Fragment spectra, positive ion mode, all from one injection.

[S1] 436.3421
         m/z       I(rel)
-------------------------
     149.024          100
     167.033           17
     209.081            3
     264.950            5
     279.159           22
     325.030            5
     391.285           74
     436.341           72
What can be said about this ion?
C26H46NO4+; most likely C26H42O4 as [M+NH4]+. No structure assigned. Elutes at 489 s.
Assigned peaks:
  436.341 C26H46NO4+ precursor
  391.285 C24H39O4+
  279.159 C16H23O4+
  167.033 C8H7O4+
  149.024 C8H5O3+

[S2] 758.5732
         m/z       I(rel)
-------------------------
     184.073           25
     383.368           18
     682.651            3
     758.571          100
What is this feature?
Level 3: PC 34:2 | C42H80NO8P | [M+H]+. Elutes at 672 s.
Assigned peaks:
  758.571 C42H81NO8P+ precursor
  383.368 C28H47+
  184.073 C5H15NO4P+

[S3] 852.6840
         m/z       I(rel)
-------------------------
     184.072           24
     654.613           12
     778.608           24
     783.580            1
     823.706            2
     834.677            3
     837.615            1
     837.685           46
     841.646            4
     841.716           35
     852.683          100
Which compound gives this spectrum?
ether phosphatidylcholine; PC O-42:4; C50H94NO7P; [M+H]+. Elutes at 504 s.
Assigned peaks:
  852.683 C50H95NO7P+ precursor
  834.677 C50H93NO6P+
  778.608 C46H85NO6P+
  184.072 C5H15NO4P+

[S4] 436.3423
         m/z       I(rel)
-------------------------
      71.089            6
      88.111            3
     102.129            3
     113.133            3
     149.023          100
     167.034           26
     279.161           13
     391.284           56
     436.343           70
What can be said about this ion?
C26H46NO4+; most likely C26H42O4 as [M+NH4]+. No structure assigned. Elutes at 577 s.
Assigned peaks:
  436.343 C26H46NO4+ precursor
  391.284 C24H39O4+
  279.161 C16H23O4+
  167.034 C8H7O4+
  149.023 C8H5O3+

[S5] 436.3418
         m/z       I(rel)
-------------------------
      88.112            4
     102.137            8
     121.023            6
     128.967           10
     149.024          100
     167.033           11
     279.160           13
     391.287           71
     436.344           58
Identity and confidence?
C26H46NO4+; most likely C26H42O4 as [M+NH4]+. No structure assigned. Elutes at 693 s.
Assigned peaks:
  436.344 C26H46NO4+ precursor
  391.287 C24H39O4+
  279.160 C16H23O4+
  167.033 C8H7O4+
  149.024 C8H5O3+

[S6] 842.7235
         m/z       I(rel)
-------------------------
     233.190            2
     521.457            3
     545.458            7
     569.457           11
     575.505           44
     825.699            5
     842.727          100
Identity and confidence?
Lipid: TG 50:5 (C53H92O6, [M+NH4]+). Elutes at 597 s.
Assigned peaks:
  842.727 C53H96NO6+ precursor
  825.699 C53H93O6+
  575.505 C37H67O4+
  569.457 C37H61O4+
  545.458 C35H61O4+
  521.457 C33H61O4+

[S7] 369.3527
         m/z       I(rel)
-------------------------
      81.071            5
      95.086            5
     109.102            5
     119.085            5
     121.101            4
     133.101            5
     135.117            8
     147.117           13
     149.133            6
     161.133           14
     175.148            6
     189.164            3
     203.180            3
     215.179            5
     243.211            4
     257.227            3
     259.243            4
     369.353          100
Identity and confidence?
Ion formula C27H45+; adduct and structure open. May be an in-source fragment. Elutes at 635 s.
Assigned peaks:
  369.353 C27H45+ precursor
  259.243 C19H31+
  257.227 C19H29+
  243.211 C18H27+
  215.179 C16H23+
  203.180 C15H23+
  189.164 C14H21+
  175.148 C13H19+
  161.133 C12H17+
  149.133 C11H17+
  147.117 C11H15+
  135.117 C10H15+
  133.101 C10H13+
  121.101 C9H13+
  119.085 C9H11+
  109.102 C8H13+
  95.086 C7H11+
  81.071 C6H9+

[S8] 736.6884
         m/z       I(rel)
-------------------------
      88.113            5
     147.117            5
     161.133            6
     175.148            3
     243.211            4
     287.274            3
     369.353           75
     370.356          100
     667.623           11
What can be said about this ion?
Unknown. Elutes at 648 s.

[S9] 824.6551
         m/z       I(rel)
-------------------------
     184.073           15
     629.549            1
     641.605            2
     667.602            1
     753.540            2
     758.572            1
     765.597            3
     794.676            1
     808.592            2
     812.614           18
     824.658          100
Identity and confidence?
[M+H]+ of PC O-40:4, C48H90NO7P (rule-based lipid annotation). Sum composition; the individual chains are not resolved. Elutes at 482 s.
Assigned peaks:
  824.658 C48H91NO7P+ precursor
  629.549 C41H73O4+
  184.073 C5H15NO4P+

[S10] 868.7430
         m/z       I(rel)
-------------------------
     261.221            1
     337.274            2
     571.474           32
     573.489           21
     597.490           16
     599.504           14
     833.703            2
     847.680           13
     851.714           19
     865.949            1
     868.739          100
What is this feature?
Level 3: TG 52:6 | C55H94O6 | [M+NH4]+. Only the total of carbons and double bonds is known. Elutes at 590 s.
Assigned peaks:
  868.739 C55H98NO6+ precursor
  851.714 C55H95O6+
  833.703 C55H93O5+
  599.504 C39H67O4+
  597.490 C39H65O4+
  573.489 C37H65O4+
  571.474 C37H63O4+
  337.274 C21H37O3+
  261.221 C18H29O+

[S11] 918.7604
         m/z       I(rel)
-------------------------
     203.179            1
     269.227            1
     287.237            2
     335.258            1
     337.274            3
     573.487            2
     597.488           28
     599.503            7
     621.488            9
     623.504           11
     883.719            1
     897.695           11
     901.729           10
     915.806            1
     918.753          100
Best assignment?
Lipid: TG 56:9 (C59H96O6, [M+NH4]+). Elutes at 591 s.
Assigned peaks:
  918.753 C59H100NO6+ precursor
  901.729 C59H97O6+
  623.504 C41H67O4+
  621.488 C41H65O4+
  599.503 C39H67O4+
  597.488 C39H65O4+
  573.487 C37H65O4+
  337.274 C21H37O3+
  287.237 C20H31O+
  269.227 C20H29+

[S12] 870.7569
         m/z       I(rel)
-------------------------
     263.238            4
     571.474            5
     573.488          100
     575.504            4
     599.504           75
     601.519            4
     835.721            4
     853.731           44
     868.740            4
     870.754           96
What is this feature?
Level 3: TG 52:5 | C55H96O6 | [M+NH4]+. Elutes at 600 s.
Assigned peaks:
  870.754 C55H100NO6+ precursor
  853.731 C55H97O6+
  599.504 C39H67O4+
  575.504 C37H67O4+
  573.488 C37H65O4+
  571.474 C37H63O4+

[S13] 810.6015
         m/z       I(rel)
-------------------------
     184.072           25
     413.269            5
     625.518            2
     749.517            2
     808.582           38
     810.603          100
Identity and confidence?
[M+H]+ of PC 38:4, C46H84NO8P (rule-based lipid annotation). Sum composition; the individual chains are not resolved. Elutes at 587 s.
Assigned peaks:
  810.603 C46H85NO8P+ precursor
  184.072 C5H15NO4P+

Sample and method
Sample origin: Mus musculus
Sample: time: 10 months; treatment: maternal control diet plus BPA; material: plasma
Project: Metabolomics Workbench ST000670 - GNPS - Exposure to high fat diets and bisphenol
Keywords: Metabolomics Workbench, ST000670, MS analysis
